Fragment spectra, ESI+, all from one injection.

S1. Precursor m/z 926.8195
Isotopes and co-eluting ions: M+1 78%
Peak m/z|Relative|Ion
579.5359|1000|
627.5367|948|
605.5519|759|
653.5524|562|
577.5206|531|
95.0863|474|C7H11+
625.5217|425|C41H69O4+
603.5368|424|
81.0707|406|C6H9+
203.1802|297|C15H23+
339.2900|291|
109.1019|284|C8H13+
341.3053|248|
83.0863|243|C6H11+
121.1018|232|C9H13+
97.1020|211|C7H13+
135.1173|202|C10H15+
265.2530|189|
133.1018|184|C10H13+
119.0863|180|C9H11+
629.5502|177|
105.0706|164|C8H9+
Best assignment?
triacylglycerol; TG 56:5; C59H104O6; [M+NH4]+. RT 17.1 min. CE 25.

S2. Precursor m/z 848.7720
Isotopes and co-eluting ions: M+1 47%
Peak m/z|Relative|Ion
575.5045|1000|
549.4890|562|
577.5200|511|
551.5043|235|
95.0863|116|C7H11+
81.0707|88|C6H9+
109.1019|79|C8H13+
83.0864|68|C6H11+
239.2375|62|
603.5358|58|
123.1174|53|C9H15+
265.2531|53|
97.1020|50|C7H13+
121.1018|49|C9H13+
135.1173|47|C10H15+
Which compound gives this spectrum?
Level 3: TG 50:2 | C53H98O6 | [M+NH4]+. RT 17.2 min. CE 25.

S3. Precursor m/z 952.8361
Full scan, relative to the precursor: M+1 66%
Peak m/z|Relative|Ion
607.5674|1000|
623.5055|219|
679.5680|214|
95.0863|171|C7H11+
81.0707|129|C6H9+
109.1018|106|C8H13+
311.2373|104|
651.5364|95|
293.2269|87|
85.1020|83|C6H13+
83.0864|75|C6H11+
97.1019|68|C7H13+
131.0860|67|C10H11+
123.1173|66|C9H15+
91.0550|61|C7H7+
369.3375|56|
313.2755|53|C19H37O3+
119.0862|50|C9H11+
93.0707|49|C7H9+
239.2374|45|
201.1640|45|
227.1800|45|
What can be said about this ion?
Level 3: TG 58:6 | C61H106O6 | [M+NH4]+. RT 17.2 min. CE 25.

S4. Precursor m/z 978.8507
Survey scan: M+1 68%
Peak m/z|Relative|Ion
633.5837|1000|
649.5212|182|
679.5687|153|C45H75O4+
95.0863|141|C7H11+
81.0708|100|C6H9+
311.2375|89|
109.1019|85|C8H13+
121.1018|70|C9H13+
83.0864|70|C6H11+
293.2267|70|
97.1020|67|C7H13+
135.1174|59|C10H15+
93.0707|56|C7H9+
91.0551|53|C7H7+
369.3379|48|C23H45O3+
131.0861|48|C10H11+
123.1174|47|C9H15+
265.2530|46|
705.5841|45|
623.5054|44|
107.0862|40|C8H11+
339.2900|40|
What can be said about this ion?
Lipid: TG 60:7 (C63H108O6, [M+NH4]+). RT 17.2 min. CE 25.

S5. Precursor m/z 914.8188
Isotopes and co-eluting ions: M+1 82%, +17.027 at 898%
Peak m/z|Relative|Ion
593.5521|1000|C36H74NaO4+
203.1801|294|C15H23+
95.0863|201|C7H11+
269.2270|176|
81.0707|171|C6H9+
627.5365|169|C39H72NaO4+
615.5361|164|C38H72NaO4+
264.2690|160|C16H35NNa+
287.2378|160|C18H32NaO+
613.5204|148|C38H70NaO4+
341.3056|137|
327.2906|134|C20H39O3+
617.5532|130|
109.1018|128|C8H13+
119.0862|127|C9H11+
641.5514|113|C40H74NaO4+
133.1017|107|C10H13+
601.5211|107|C37H70NaO4+
313.2746|104|
91.0551|98|C7H7+
599.5063|96|C37H68NaO4+
83.0864|95|C6H11+
What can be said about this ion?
The ion is C56H109NNaO6+. This ion alone may not settle the call. Confidence 0.93. RT 17.2 min. CE 25.

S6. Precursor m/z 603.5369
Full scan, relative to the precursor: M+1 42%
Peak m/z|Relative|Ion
603.5363|1000|C39H71O4+ precursor
95.0863|171|C7H11+
265.2534|137|
81.0708|130|C6H9+
83.0864|118|C6H11+
97.1020|106|C7H13+
109.1019|104|C8H13+
121.1018|102|C9H13+
135.1174|93|C10H15+
247.2428|56|
111.1175|50|C8H15+
149.1330|50|C11H17+
123.1175|43|C9H15+
107.0863|33|C8H11+
93.0707|32|C7H9+
163.1486|21|C12H19+
151.1487|21|C11H19+
137.1328|21|C10H17+
165.1646|19|C12H21+
79.0550|17|C6H7+
339.2901|16|
85.1020|15|C6H13+
What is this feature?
C39H71O4+; most likely C39H72O5 as [M+H-H2O]+. No structure assigned. Class: Glycerolipids. Confidence 0.94. RT 17.2 min. CE 25.

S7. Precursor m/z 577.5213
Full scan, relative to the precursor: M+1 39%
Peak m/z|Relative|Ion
577.5209|1000|C37H69O4+ precursor
95.0864|157|C7H11+
81.0708|109|C6H9+
83.0864|105|C6H11+
109.1020|100|C8H13+
97.1020|88|C7H13+
265.2533|73|
239.2378|67|C16H31O+
85.1021|64|C6H13+
135.1174|54|C10H15+
123.1175|53|C9H15+
121.1019|51|C9H13+
111.1176|33|C8H15+
149.1330|27|C11H17+
137.1328|24|C10H17+
247.2427|22|
151.1484|18|C11H19+
93.0705|15|C7H9+
165.1643|15|C12H21+
107.0862|14|C8H11+
125.1332|13|C9H17+
163.1487|11|C12H19+
Which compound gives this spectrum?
The ion is C37H69O4+. Confidence 1.00. RT 17.2 min. CE 25.

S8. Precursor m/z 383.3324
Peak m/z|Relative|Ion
383.3318|1000|C27H43O+ precursor
81.0708|38|C6H9+
109.1019|12|C8H13+
95.0865|12|C7H11+
247.2430|12|C18H31+ (loss of C9H12O)
365.3237|11|C27H41+ (loss of H2O)
157.1021|7|C12H13+
135.1174|6|C10H15+
107.0503|5|C7H7O+
Identity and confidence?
The ion is C27H43O+. Class: Steroids and steroid derivatives. Confidence 1.00. RT 17.2 min. CE 25.

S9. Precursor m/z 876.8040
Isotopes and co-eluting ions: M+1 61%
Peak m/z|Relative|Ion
577.5209|1000|
603.5369|562|C39H71O4+
265.2537|84|C18H33O+
95.0864|81|C7H11+
81.0708|57|C6H9+
83.0864|50|C6H11+
109.1020|49|C8H13+
Best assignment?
Lipid: TG 52:2 (C55H102O6, [M+NH4]+). RT 17.3 min. CE 25.

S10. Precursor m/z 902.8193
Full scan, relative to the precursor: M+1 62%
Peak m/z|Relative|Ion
603.5366|1000|
629.5527|115|C41H73O4+
605.5529|106|C39H73O4+
601.5212|102|C39H69O4+
579.5365|97|
265.2534|78|
95.0864|71|C7H11+
577.5211|69|C37H69O4+
575.5052|54|
81.0708|54|C6H9+
109.1021|47|C8H13+
121.1018|43|C9H13+
97.1021|41|C7H13+
135.1174|40|C10H15+
Identity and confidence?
Level 3: TG 54:3 | C57H104O6 | [M+NH4]+. RT 17.3 min. CE 25.

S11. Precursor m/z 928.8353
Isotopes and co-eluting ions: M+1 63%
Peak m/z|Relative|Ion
605.5531|1000|C39H73O4+
629.5531|444|C41H73O4+
627.5379|395|C41H71O4+
341.3061|307|
95.0864|266|C7H11+
607.5687|258|C39H75O4+
339.2905|240|
81.0708|216|C6H9+
121.1019|181|C9H13+
109.1020|170|C8H13+
271.2428|163|
135.1174|132|C10H15+
205.1959|130|C15H25+
289.2538|123|C20H33O+
97.1021|122|C7H13+
123.1177|115|C9H15+
83.0865|115|C6H11+
107.0863|111|C8H11+
93.0709|109|C7H9+
631.5693|104|C41H75O4+
203.1802|99|C15H23+
603.5367|99|
Annotation?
Level 3: TG 56:4 | C59H106O6 | [M+NH4]+. RT 17.3 min. CE 25.

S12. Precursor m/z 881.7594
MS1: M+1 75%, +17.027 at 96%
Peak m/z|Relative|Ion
881.7587|1000|C55H102NaO6+ precursor
599.5035|94|C37H68NaO4+
577.5216|67|
625.5197|62|C39H70NaO4+
580.5385|58|
579.5338|52|
603.5374|39|
97.9702|35|
607.5613|34|
608.5688|27|
95.0864|21|C7H11+
581.5396|17|
81.0708|16|C6H9+
83.0863|14|C6H11+
109.1021|13|C8H13+
606.5549|12|
578.5224|11|
97.1022|11|C7H13+
265.2531|11|C16H34NaO+
85.1021|8|C6H13+
582.5478|8|
123.1172|8|C9H15+
What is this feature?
C55H102NaO6+; most likely C55H102O6 as [M+Na]+. No structure assigned. Class: Glycerolipids. Confidence 0.93. RT 17.3 min. CE 25.

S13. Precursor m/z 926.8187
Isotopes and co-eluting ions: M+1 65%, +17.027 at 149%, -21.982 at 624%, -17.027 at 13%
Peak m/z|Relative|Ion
627.5374|1000|C41H71O4+
577.5212|534|C37H69O4+
605.5532|511|C39H73O4+
603.5372|510|C39H71O4+
653.5530|389|C43H73O4+
95.0864|367|C7H11+
81.0708|278|C6H9+
629.5519|263|
339.2906|255|C21H39O3+
109.1021|226|C8H13+
203.1803|212|C15H23+
121.1020|202|C9H13+
625.5226|188|C41H69O4+
135.1176|180|C10H15+
265.2539|179|C18H33O+
83.0865|173|C6H11+
601.5204|141|
93.0708|139|C7H9+
97.1020|128|C7H13+
119.0863|124|C9H11+
579.5325|122|
91.0551|116|C7H7+
Best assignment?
Ion formula probably C59H108NO6+. RT 17.3 min. CE 25.

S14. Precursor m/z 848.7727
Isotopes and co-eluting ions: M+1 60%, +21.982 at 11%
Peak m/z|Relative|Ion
575.5054|1000|C37H67O4+
549.4899|555|C35H65O4+
577.5211|500|C37H69O4+
551.5053|238|
95.0864|123|C7H11+
81.0708|95|C6H9+
109.1020|81|C8H13+
83.0865|69|C6H11+
603.5359|63|
239.2382|63|C16H31O+
265.2534|56|
97.1022|54|C7H13+
123.1174|51|C9H15+
121.1019|50|C9H13+
135.1174|49|C10H15+
237.2223|44|C16H29O+
What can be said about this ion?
triacylglycerol; TG 50:2; C53H98O6; [M+NH4]+. RT 17.3 min. CE 25.

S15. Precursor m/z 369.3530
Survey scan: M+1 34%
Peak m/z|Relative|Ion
369.3528|1000|C27H45+ precursor
161.1332|225|C12H17+
147.1174|163|C11H15+
135.1174|138|C10H15+
175.1488|113|C13H19+ (loss of C14H26)
149.1331|111|C11H17+
95.0864|99|C7H11+
109.1020|93|C8H13+
81.0708|83|C6H9+
215.1803|73|C16H23+ (loss of C11H22)
243.2118|67|C18H27+ (loss of C9H18)
203.1801|66|C15H23+ (loss of C12H22)
257.2273|64|
189.1646|63|C14H21+ (loss of C13H24)
163.1488|50|C12H19+
259.2430|49|C19H31+ (loss of C8H14)
123.1177|44|C9H15+
287.2748|44|C21H35+ (loss of C6H10)
233.2266|43|
201.1646|43|C15H21+ (loss of C12H24)
97.1021|42|C7H13+
83.0864|42|C6H11+
What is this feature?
The ion is C27H45+. Class: Steroids and steroid derivatives. Confidence 1.00. RT 17.3 min. CE 25.

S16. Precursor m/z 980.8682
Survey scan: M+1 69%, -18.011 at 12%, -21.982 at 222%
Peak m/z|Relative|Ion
659.5997|1000|C43H79O4+
605.5522|523|
681.5836|464|
633.5833|449|
95.0864|384|C7H11+
81.0708|321|C6H9+
679.5718|290|C45H75O4+
651.5361|284|
203.1801|261|C15H23+
109.1018|225|C8H13+
339.2910|207|C21H39O3+
121.1018|187|C9H13+
133.1022|171|C10H13+
83.0862|168|C6H11+
625.5191|165|
97.1020|165|C7H13+
91.0551|162|C7H7+
119.0862|158|C9H11+
93.0706|151|C7H9+
123.1176|151|C9H15+
135.1176|140|C10H15+
131.0860|139|C10H11+
Which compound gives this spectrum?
Ion formula probably C63H114NO6+. RT 17.3 min. CE 25.

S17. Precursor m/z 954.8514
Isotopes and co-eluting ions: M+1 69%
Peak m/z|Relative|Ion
633.5842|1000|C41H77O4+
203.1797|271|
625.5178|222|
269.2283|185|C20H29+
119.0861|176|C9H11+
655.5706|172|C43H75O4+
339.2908|164|C21H39O3+
95.0864|155|C7H11+
81.0709|153|C6H9+
369.3359|129|
287.2378|124|
91.0551|115|C7H7+
121.1020|114|C9H13+
109.1018|111|C8H13+
653.5495|109|
133.1018|103|C10H13+
341.3056|102|
97.1023|97|C7H13+
627.5304|94|
83.0864|84|C6H11+
145.1021|81|C11H13+
105.0706|69|C8H9+
Which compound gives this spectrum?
C61H112NO6+; most likely C61H108O6 as [M+NH4]+. No structure assigned. Class: Glycerolipids. Confidence 0.99. RT 17.3 min. CE 25.

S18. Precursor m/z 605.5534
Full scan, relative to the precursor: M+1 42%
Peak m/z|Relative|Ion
605.5520|1000|C39H73O4+ precursor
95.0864|172|C7H11+
81.0708|117|C6H9+
109.1020|110|C8H13+
83.0864|108|C6H11+
97.1020|99|C7H13+
85.1021|66|C6H13+
123.1175|56|C9H15+
135.1175|51|C10H15+
265.2535|48|
121.1019|46|C9H13+
111.1176|45|C8H15+
293.2847|33|
137.1333|31|C10H17+
267.2696|27|C18H35O+
149.1332|24|C11H17+
239.2375|23|
247.2429|17|C18H31+
151.1487|16|C11H19+
93.0709|15|C7H9+
107.0863|14|C8H11+
165.1643|12|C12H21+
What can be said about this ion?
The ion is C39H73O4+. Class: Glycerolipids. Confidence 1.00. RT 17.3 min. CE 25.

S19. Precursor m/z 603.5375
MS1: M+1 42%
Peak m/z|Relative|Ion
603.5366|1000|C39H71O4+ precursor
95.0864|174|C7H11+
265.2535|148|C18H33O+
81.0708|132|C6H9+
83.0864|129|C6H11+
109.1020|112|C8H13+
135.1175|107|C10H15+
97.1020|106|C7H13+
121.1019|105|C9H13+
247.2428|57|
149.1330|57|C11H17+
111.1176|54|C8H15+
123.1175|43|C9H15+
107.0864|32|C8H11+
93.0707|29|C7H9+
151.1489|25|C11H19+
165.1645|22|C12H21+
79.0552|20|C6H7+
163.1488|18|C12H19+
137.1332|18|C10H17+
85.1021|15|C6H13+
339.2903|15|
Which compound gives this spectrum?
The ion is C39H71O4+. Class: Glycerolipids. Confidence 1.00. RT 17.3 min. CE 25.

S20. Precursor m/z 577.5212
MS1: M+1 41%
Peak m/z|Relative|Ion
577.5208|1000|C37H69O4+ precursor
95.0864|200|C7H11+
81.0708|136|C6H9+
83.0864|130|C6H11+
109.1020|125|C8H13+
97.1020|104|C7H13+
265.2535|79|
85.1020|77|C6H13+
239.2378|76|
121.1019|66|C9H13+
123.1175|64|C9H15+
135.1174|62|C10H15+
111.1175|40|C8H15+
149.1331|34|C11H17+
137.1330|32|C10H17+
247.2425|31|
93.0707|23|C7H9+
151.1487|21|C11H19+
107.0865|19|C8H11+
165.1648|17|C12H21+
125.1331|16|C9H17+
79.0550|12|C6H7+
Identity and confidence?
The ion is C37H69O4+. Class: Glycerolipids. Confidence 1.00. RT 17.3 min. CE 25.

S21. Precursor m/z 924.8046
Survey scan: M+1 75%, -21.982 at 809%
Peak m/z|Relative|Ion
88.1129|1000|C5H14N+
89.1162|108|
577.5220|105|
625.5222|85|C39H70NaO4+
603.5386|70|
95.0863|58|C7H11+
651.5381|57|C41H72NaO4+
Annotation?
The ion is C57H107NNaO6+. This ion alone may not settle the call. Confidence 0.98. RT 17.3 min. CE 25.

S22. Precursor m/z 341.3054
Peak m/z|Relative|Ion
341.3062|1000|C21H41O3+ precursor
95.0864|104|C7H11+
97.1020|78|C7H13+
85.1021|77|C6H13+
299.2589|77|
81.0709|74|C6H9+
109.1020|70|C8H13+
83.0864|58|C6H11+
123.1175|40|C9H15+
111.1174|37|C8H15+
285.2796|33|
263.2375|30|
137.1331|23|C10H17+
245.2272|23|C18H29+ (loss of C3H12O3)
281.2481|22|
267.1962|20|
125.1334|18|C9H17+
133.1015|18|C10H13+
135.1171|17|C10H15+
121.1017|16|C9H13+
267.2705|15|C18H35O+ (loss of C3H6O2)
155.1439|14|C10H19O+ (loss of C11H22O2)
What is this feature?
The ion is C21H41O3+. Possibly formed in the source. Confidence 0.99. RT 17.4 min. CE 25.

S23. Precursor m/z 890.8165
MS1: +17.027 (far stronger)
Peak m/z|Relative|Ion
591.5369|1000|C38H71O4+
603.5367|380|
617.5531|325|C40H73O4+
577.5211|311|
634.6562|191|C42H84NO2+
95.0864|158|C7H11+
81.0708|113|C6H9+
606.6315|111|
83.0864|108|C6H11+
97.1020|103|C7H13+
109.1019|101|C8H13+
265.2511|95|
872.8850|76|
605.5471|73|
121.1020|70|C9H13+
123.1174|60|C9H15+
589.5228|58|C38H69O4+
135.1176|56|C10H15+
593.5540|52|C38H73O4+
85.1021|48|C6H13+
264.2695|45|
111.1176|41|C8H15+
Identity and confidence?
Level 3: TG 53:2 | C56H104O6 | [M+NH4]+. RT 17.4 min. CE 25.

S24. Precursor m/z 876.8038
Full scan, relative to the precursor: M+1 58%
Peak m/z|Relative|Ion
577.5207|1000|
603.5366|584|
95.0864|100|C7H11+
265.2534|91|
81.0708|66|C6H9+
109.1019|64|C8H13+
83.0864|56|C6H11+
97.1020|48|C7H13+
135.1174|45|C10H15+
121.1017|42|C9H13+
Best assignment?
Lipid: TG 52:2 (C55H102O6, [M+NH4]+). Sum composition; the individual chains are not resolved. RT 17.4 min. CE 25.

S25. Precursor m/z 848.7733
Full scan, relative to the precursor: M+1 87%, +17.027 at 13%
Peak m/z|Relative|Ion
575.5051|1000|
549.4897|457|C35H65O4+
577.5208|428|
551.5049|257|
95.0864|112|C7H11+
81.0708|93|C6H9+
109.1020|82|C8H13+
83.0865|69|C6H11+
239.2377|62|
123.1175|54|C9H15+
97.1020|54|C7H13+
603.5367|44|
265.2534|44|
135.1175|44|C10H15+
121.1020|42|C9H13+
Annotation?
[M+NH4]+ of TG 50:2, C53H98O6 (rule-based lipid annotation). RT 17.4 min. CE 25.

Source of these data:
Instrument: Thermo Q Exactive Plus Orbitrap
Method: positive mode, reversed phase C18
Run type: pooled QC
Sample: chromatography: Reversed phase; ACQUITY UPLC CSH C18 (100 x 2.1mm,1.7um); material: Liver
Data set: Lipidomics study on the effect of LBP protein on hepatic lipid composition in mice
